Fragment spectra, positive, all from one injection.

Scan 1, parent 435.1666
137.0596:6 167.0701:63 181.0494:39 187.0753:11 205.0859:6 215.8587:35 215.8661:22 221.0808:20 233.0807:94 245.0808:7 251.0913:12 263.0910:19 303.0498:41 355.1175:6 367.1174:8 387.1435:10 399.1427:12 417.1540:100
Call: Likely formula C22H26O9 ([M+H]+, ion C22H27O9+). Likely class: Furanoid lignans. RT 506 s.
Structure candidates for C22H26O9 [M+H]+, most likely first: Ciwujiatone, COc1cc(C(=O)C2COC(c3cc(OC)c(O)c(OC)c3)C2CO)cc(OC)c1O (0.45) | COc1cc(C2OCC3C2COC3(O)c2cc(OC)c(O)c(OC)c2)cc(OC)c1O (in silico) (0.03) | something else (0.52)
Peak formulas, by exact mass: 417.1540 = C22H25O8+ (H2O lost) | 399.1427 = C22H23O7+ (2 H2O lost) | 387.1435 = C21H23O7+ (CH4O2 lost) | 367.1174 = C21H19O6+ (CH8O3 lost) | 355.1175 = C20H19O6+ (C2H8O3 lost) | 303.0498 = C15H11O7+ (C7H16O2 lost) | 263.0910 = C14H15O5+ (C8H12O4 lost) | 251.0913 = C13H15O5+ (C9H12O4 lost) | 245.0808 = C14H13O4+ (C8H14O5 lost) | 233.0807 = C13H13O4+ | 221.0808 = C12H13O4+ | 205.0859 = C12H13O3+ | 187.0753 = C12H11O2+ | 181.0494 = C9H9O4+ | 167.0701 = C9H11O3+ | 137.0596 = C8H9O2+

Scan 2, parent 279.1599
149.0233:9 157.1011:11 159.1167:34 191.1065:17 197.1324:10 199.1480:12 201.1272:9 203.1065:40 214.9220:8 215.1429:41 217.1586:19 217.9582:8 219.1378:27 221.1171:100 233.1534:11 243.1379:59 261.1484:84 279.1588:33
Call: Likely formula C16H22O4 ([M+H]+, ion C16H23O4+). RT 505 s.
Peak formulas, by exact mass: 279.1588 = C16H23O4+ (precursor) | 261.1484 = C16H21O3+ (H2O lost) | 243.1379 = C16H19O2+ (2 H2O lost) | 233.1534 = C15H21O2+ (CH2O2 lost) | 221.1171 = C13H17O3+ (C3H6O lost) | 219.1378 = C14H19O2+ (C2H4O2 lost) | 217.1586 = C15H21O+ (CH2O3 lost) | 215.1429 = C15H19O+ (CH2O2 + H2O lost) | 203.1065 = C13H15O2+ (C3H8O2 lost) | 201.1272 = C14H17O+ (C2H6O3 lost) | 199.1480 = C15H19+ (CH4O4 lost) | 197.1324 = C15H17+ (CH6O4 lost) | 191.1065 = C12H15O2+ (C4H8O2 lost) | 159.1167 = C12H15+ (C4H8O4 lost) | 157.1011 = C12H13+ (C4H10O4 lost) | 149.0233 = C8H5O3+ (C8H18O lost)

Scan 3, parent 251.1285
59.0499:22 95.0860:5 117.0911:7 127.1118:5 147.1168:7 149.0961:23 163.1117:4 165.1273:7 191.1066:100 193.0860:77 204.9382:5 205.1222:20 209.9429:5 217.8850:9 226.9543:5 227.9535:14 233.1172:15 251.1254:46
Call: Likely formula C14H18O4 ([M+H]+, ion C14H19O4+). RT 500 s.
Peak formulas, by exact mass: 251.1254 = C14H19O4+ (precursor) | 233.1172 = C14H17O3+ (H2O lost) | 205.1222 = C13H17O2+ (CH2O2 lost) | 193.0860 = C11H13O3+ (C3H6O lost) | 191.1066 = C12H15O2+ (C2H4O2 lost) | 165.1273 = C11H17O+ (C3H2O3 lost) | 163.1117 = C11H15O+ (C3H4O3 lost) | 149.0961 = C10H13O+ (C4H6O3 lost) | 147.1168 = C11H15+ (C3H4O4 lost) | 127.1118 = C8H15O+ (C6H4O3 lost) | 117.0911 = C6H13O2+ (C8H6O2 lost) | 95.0860 = C7H11+ (C7H8O4 lost) | 59.0499 = C3H7O+ (C11H12O3 lost)

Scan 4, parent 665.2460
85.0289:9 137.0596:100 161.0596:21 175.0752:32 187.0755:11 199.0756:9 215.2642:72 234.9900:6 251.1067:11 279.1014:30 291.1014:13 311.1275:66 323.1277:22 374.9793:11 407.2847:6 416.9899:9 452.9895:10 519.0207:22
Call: Composition C32H41O15+; not identified further. RT 508 s.
Peak formulas, by exact mass: 323.1277 = C20H19O4+ | 311.1275 = C19H19O4+ | 291.1014 = C19H15O3+ | 279.1014 = C18H15O3+ | 251.1067 = C17H15O2+ | 199.0756 = C13H11O2+ | 187.0755 = C12H11O2+ | 175.0752 = C11H11O2+ | 161.0596 = C10H9O2+ | 137.0596 = C8H9O2+ | 85.0289 = C4H5O2+

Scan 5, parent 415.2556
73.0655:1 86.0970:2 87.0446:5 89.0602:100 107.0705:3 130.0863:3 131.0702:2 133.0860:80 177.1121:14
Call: Nonaethylene glycol, OCCOCCOCCOCCOCCOCCOCCOCCOCCO; C18H38O10, [M+H]+. No standard was run. Likely class: Organooxygen compounds. RT 471 s.
Structure candidates for C18H38O10 [M+H]+, most likely first: Nonaethylene glycol, OCCOCCOCCOCCOCCOCCOCCOCCOCCO (0.92) | something else (0.08)
Peak formulas, by exact mass: 177.1121 = C8H17O4+ | 133.0860 = C6H13O3+ | 89.0602 = C4H9O2+ | 87.0446 = C4H7O2+

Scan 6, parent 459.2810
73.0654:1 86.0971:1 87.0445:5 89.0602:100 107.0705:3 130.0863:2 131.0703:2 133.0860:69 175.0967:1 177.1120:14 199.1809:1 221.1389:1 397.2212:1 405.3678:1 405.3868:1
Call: decaethylene glycol, OCCOCCOCCOCCOCCOCCOCCOCCOCCOCCO; C20H42O11, [M+H]+. No standard was run. Likely class: Organooxygen compounds. RT 493 s.
Structure candidates for C20H42O11 [M+H]+, most likely first: decaethylene glycol, OCCOCCOCCOCCOCCOCCOCCOCCOCCOCCO (0.91) | something else (0.09)
Peak formulas, by exact mass: 177.1120 = C8H17O4+ | 133.0860 = C6H13O3+ | 89.0602 = C4H9O2+ | 87.0445 = C4H7O2+

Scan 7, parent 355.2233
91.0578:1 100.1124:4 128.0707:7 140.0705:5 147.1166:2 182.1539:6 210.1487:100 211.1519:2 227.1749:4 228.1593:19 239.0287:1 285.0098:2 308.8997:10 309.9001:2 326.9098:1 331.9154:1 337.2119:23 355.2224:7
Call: Composition C18H31N2O5+; not identified further. RT 512 s.
Peak formulas, by exact mass: 355.2224 = C18H31N2O5+ (precursor) | 337.2119 = C18H29N2O4+ (H2O lost) | 228.1593 = C12H22NO3+ (C6H9NO2 lost) | 227.1749 = C12H23N2O2+ (C6H8O3 lost) | 210.1487 = C12H20NO2+ (C6H11NO3 lost) | 182.1539 = C11H20NO+ (C7H11NO4 lost) | 140.0705 = C7H10NO2+ | 128.0707 = C6H10NO2+

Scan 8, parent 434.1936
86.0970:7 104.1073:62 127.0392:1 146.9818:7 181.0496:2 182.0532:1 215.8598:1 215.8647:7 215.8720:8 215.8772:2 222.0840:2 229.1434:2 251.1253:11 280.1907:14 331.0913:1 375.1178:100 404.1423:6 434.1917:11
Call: Likely formula C17H34NO8P ([M+Na]+, ion C17H34NNaO8P+). Likely class: Glycerophospholipids. RT 480 s.
Peak formulas, by exact mass: 434.1917 = C17H34NNaO8P+ (precursor) | 375.1178 = C14H25NaO8P+ (C3H9N lost) | 280.1907 = C16H26NO3+ (CH8NaO5P lost) | 251.1253 = C12H20NaO4+ (C5H14NO4P lost) | 146.9818 = C2H5NaO4P+ | 104.1073 = C5H14NO+ | 86.0970 = C5H12N+

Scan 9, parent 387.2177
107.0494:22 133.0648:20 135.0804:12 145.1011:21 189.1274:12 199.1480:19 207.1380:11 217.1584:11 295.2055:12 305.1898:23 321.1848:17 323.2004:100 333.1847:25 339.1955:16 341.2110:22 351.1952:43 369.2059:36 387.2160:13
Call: Composition C23H31O5+; not identified further. Likely class: Steroids and steroid derivatives. RT 473 s.
Peak formulas, by exact mass: 387.2160 = C23H31O5+ (precursor) | 369.2059 = C23H29O4+ (H2O lost) | 351.1952 = C23H27O3+ (2 H2O lost) | 341.2110 = C22H29O3+ (CH2O2 lost) | 339.1955 = C22H27O3+ (CH4O2 lost) | 333.1847 = C23H25O2+ (3 H2O lost) | 323.2004 = C22H27O2+ (CH2O2 + H2O lost) | 321.1848 = C22H25O2+ (CH6O3 lost) | 305.1898 = C22H25O+ (CH6O4 lost) | 295.2055 = C21H27O+ (C2H4O4 lost) | 217.1584 = C15H21O+ (C8H10O4 lost) | 207.1380 = C13H19O2+ (C10H12O3 lost) | 199.1480 = C15H19+ (C8H12O5 lost) | 189.1274 = C13H17O+ (C10H14O4 lost) | 145.1011 = C11H13+ | 135.0804 = C9H11O+ | 133.0648 = C9H9O+ | 107.0494 = C7H7O+

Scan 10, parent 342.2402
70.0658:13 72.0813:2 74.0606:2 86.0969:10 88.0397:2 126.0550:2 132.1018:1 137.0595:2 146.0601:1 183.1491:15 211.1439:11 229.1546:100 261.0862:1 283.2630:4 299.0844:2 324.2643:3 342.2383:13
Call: Level 2: diprotin A | C17H31N3O4 | [M+H]+ | CCC(C)C(N)C(=O)N1CCCC1C(=O)NC(C(=O)O)C(C)CC Regioisomers cannot be ruled out by MS2. Belongs to Organic acids and derivatives / Carboxylic acids and derivatives. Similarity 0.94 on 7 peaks. RT 483 s.
Peak formulas, by exact mass: 342.2383 = C17H32N3O4+ (precursor) | 229.1546 = C11H21N2O3+ (C6H11NO lost) | 211.1439 = C11H19N2O2+ (C6H13NO2 lost) | 183.1491 = C10H19N2O+ (C7H13NO3 lost) | 132.1018 = C6H14NO2+ | 126.0550 = C6H8NO2+ | 86.0969 = C5H12N+ | 70.0658 = C4H8N+

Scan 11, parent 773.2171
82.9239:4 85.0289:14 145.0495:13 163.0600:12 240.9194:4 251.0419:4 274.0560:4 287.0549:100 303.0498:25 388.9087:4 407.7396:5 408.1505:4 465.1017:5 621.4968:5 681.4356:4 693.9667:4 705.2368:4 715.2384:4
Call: Composition C33H41O21+; not identified further. Likely class: Flavonoids. RT 485 s.
Peak formulas, by exact mass: 465.1017 = C21H21O12+ | 303.0498 = C15H11O7+ | 287.0549 = C15H11O6+ | 163.0600 = C6H11O5+ | 145.0495 = C6H9O4+ | 85.0289 = C4H5O2+

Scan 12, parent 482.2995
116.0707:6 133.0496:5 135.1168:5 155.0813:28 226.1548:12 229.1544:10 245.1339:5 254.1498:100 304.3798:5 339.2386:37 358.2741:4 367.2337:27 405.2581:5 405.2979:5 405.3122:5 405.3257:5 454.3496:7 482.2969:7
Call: Likely formula C23H39N5O6 ([M+H]+, ion C23H40N5O6+). Likely class: Polypeptides. RT 485 s.
Peak formulas, by exact mass: 482.2969 = C23H40N5O6+ (precursor) | 367.2337 = C18H31N4O4+ (C5H9NO2 lost) | 339.2386 = C17H31N4O3+ (C6H9NO3 lost) | 254.1498 = C12H20N3O3+ | 245.1339 = C19H17+ | 229.1544 = C11H21N2O3+ | 226.1548 = C11H20N3O2+ | 155.0813 = C7H11N2O2+ | 135.1168 = C10H15+ | 133.0496 = C5H9O4+ | 116.0707 = C5H10NO2+

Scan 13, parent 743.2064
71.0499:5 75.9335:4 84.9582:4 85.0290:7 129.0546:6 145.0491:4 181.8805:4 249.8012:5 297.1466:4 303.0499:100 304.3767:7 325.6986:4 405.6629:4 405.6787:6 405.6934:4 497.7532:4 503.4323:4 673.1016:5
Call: Composition C32H39O20+; not identified further. Likely class: Flavonoids. RT 470 s.
Peak formulas, by exact mass: 303.0499 = C15H11O7+ | 129.0546 = C6H9O3+ | 85.0290 = C4H5O2+ | 71.0499 = C4H7O+

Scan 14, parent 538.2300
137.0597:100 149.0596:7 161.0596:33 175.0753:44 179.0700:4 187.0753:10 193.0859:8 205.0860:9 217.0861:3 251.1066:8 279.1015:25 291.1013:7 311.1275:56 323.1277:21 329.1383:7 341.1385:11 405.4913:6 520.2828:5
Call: Tentative: Dehydrodiconiferyl alcohol 4-O-beta-D-glucopyranoside (C26H32O11, [M+NH4]+), COc1cc(C2Oc3c(OC)cc(C=CCO)cc3C2CO)ccc1OC1OC(CO)C(O)C(O)C1O, or a close isomer. (Phenylpropanoids and polyketides / 2-arylbenzofuran flavonoids). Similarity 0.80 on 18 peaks. RT 514 s.
Peak formulas, by exact mass: 341.1385 = C20H21O5+ (C6H15NO6 lost) | 329.1383 = C19H21O5+ | 311.1275 = C19H19O4+ | 291.1013 = C19H15O3+ | 279.1015 = C18H15O3+ | 251.1066 = C17H15O2+ | 217.0861 = C13H13O3+ | 205.0860 = C12H13O3+ | 193.0859 = C11H13O3+ | 187.0753 = C12H11O2+ | 175.0753 = C11H11O2+ | 161.0596 = C10H9O2+ | 149.0596 = C9H9O2+ | 137.0597 = C8H9O2+

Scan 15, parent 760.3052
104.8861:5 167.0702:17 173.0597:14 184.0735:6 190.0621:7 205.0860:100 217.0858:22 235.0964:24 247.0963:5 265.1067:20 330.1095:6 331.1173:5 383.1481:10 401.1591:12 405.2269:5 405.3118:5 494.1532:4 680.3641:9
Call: [M+NH4]+ of C34H46O18. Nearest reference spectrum Eleutheroside E, COc1cc(C2OCC3C(c4cc(OC)c(OC5OC(CO)C(O)C(O)C5O)c(OC)c4)OCC23)cc(OC)c1OC1OC(CO)C(O)C(O)C1O; the fit is partial, so an isomer is as likely. Compound class: Lignans, neolignans and related compounds / Lignan glycosides. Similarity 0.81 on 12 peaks. RT 496 s.
Peak formulas, by exact mass: 401.1591 = C22H25O7+ | 383.1481 = C22H23O6+ | 331.1173 = C18H19O6+ | 265.1067 = C14H17O5+ | 247.0963 = C14H15O4+ | 235.0964 = C13H15O4+ | 217.0858 = C13H13O3+ | 205.0860 = C12H13O3+ | 173.0597 = C11H9O2+ | 167.0702 = C9H11O3+

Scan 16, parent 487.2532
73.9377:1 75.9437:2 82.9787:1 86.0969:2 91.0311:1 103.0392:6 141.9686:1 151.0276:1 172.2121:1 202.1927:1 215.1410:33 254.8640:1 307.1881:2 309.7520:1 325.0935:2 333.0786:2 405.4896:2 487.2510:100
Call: Composition C23H36N4NaO6+; not identified further. This ion alone may not settle the call. RT 496 s.
Peak formulas, by exact mass: 487.2510 = C23H36N4NaO6+ (precursor) | 215.1410 = C13H20NaO+ | 103.0392 = C4H7O3+ | 86.0969 = C5H12N+

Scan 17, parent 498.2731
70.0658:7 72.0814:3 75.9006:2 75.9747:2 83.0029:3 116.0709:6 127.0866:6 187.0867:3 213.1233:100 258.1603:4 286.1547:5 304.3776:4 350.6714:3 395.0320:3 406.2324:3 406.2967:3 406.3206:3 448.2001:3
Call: Likely formula C26H35N5O5 ([M+H]+, ion C26H36N5O5+). Likely class: Polypeptides. RT 498 s.
Structure candidates for C26H35N5O5 [M+H]+, most likely first: CC(C)C(N)C(=O)NC(Cc1c[nH]c2ccccc12)C(=O)N1CCCC1C(=O)N1CCCC1C(=O)O (in silico) (0.22) | something else (0.78)
Peak formulas, by exact mass: 286.1547 = C16H20N3O2+ | 213.1233 = C10H17N2O3+ | 127.0866 = C6H11N2O+ | 116.0709 = C5H10NO2+ | 70.0658 = C4H8N+

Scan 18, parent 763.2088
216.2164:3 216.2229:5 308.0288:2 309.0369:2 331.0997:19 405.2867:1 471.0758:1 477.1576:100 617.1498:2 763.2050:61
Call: [M+Na]+ of C33H40O19: Clitorin, CC1OC(OCC2OC(Oc3c(-c4ccc(O)cc4)oc4cc(O)cc(O)c4c3=O)C(OC3OC(C)C(O)C(O)C3O)C(O)C2O)C(O)C(O)C1O, or an isomer much like it. Likely class: Flavonoids. RT 502 s.
Structure candidates for C33H40O19 [M+Na]+, most likely first: Clitorin, CC1OC(OCC2OC(Oc3c(-c4ccc(O)cc4)oc4cc(O)cc(O)c4c3=O)C(OC3OC(C)C(O)C(O)C3O)C(O)C2O)C(O)C(O)C1O (0.22) | CC1OC(OCC2OC(Oc3c(-c4ccc(O)cc4)oc4cc(O)cc(O)c4c3=O)C(O)C(OC3OC(C)C(O)C(O)C3O)C2O)C(O)C(O)C1O (0.09) | something else (0.69)
Peak formulas, by exact mass: 763.2050 = C33H40NaO19+ (precursor) | 331.0997 = C12H20NaO9+

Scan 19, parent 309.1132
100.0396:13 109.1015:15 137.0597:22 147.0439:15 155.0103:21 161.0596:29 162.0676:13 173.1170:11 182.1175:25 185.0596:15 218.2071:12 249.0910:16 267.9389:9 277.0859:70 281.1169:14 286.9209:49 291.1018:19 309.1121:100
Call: Composition C19H17O4+; not identified further. RT 465 s.
Peak formulas, by exact mass: 309.1121 = C19H17O4+ (precursor) | 291.1018 = C19H15O3+ (H2O lost) | 281.1169 = C18H17O3+ (CO lost) | 277.0859 = C18H13O3+ (CH4O lost) | 249.0910 = C17H13O2+ (C2H4O2 lost) | 185.0596 = C12H9O2+ (C7H8O2 lost) | 162.0676 = C10H10O2+• | 161.0596 = C10H9O2+ (C9H8O2 lost) | 147.0439 = C9H7O2+ (C10H10O2 lost) | 137.0597 = C8H9O2+ (C11H8O2 lost)

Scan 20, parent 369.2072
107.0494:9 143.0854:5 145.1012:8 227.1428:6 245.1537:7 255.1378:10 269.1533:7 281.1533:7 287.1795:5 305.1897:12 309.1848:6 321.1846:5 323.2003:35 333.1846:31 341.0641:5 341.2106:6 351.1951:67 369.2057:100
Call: Composition C23H29O4+; not identified further. RT 473 s.
Peak formulas, by exact mass: 369.2057 = C23H29O4+ (precursor) | 351.1951 = C23H27O3+ (H2O lost) | 341.2106 = C22H29O3+ (CO lost) | 333.1846 = C23H25O2+ (2 H2O lost) | 323.2003 = C22H27O2+ (CH2O2 lost) | 321.1846 = C22H25O2+ (CH4O2 lost) | 309.1848 = C21H25O2+ (C2H4O2 lost) | 305.1897 = C22H25O+ (CH2O2 + H2O lost) | 287.1795 = C22H23+ (CH6O4 lost) | 281.1533 = C19H21O2+ (C4H8O2 lost) | 269.1533 = C18H21O2+ (C5H8O2 lost) | 255.1378 = C17H19O2+ (C6H10O2 lost) | 245.1537 = C16H21O2+ (C7H8O2 lost) | 227.1428 = C16H19O+ (C7H10O3 lost) | 145.1012 = C11H13+ | 143.0854 = C11H11+ | 107.0494 = C7H7O+

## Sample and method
Sample origin: Euploea core
MS platform: Q Exactive
Study design: Untargeted metabolomics of a gut segment (midgut, MG1) from the butterfly Euploea core.
Dataset: Euploeacore ECMG1gutsegment untargeted mzxml
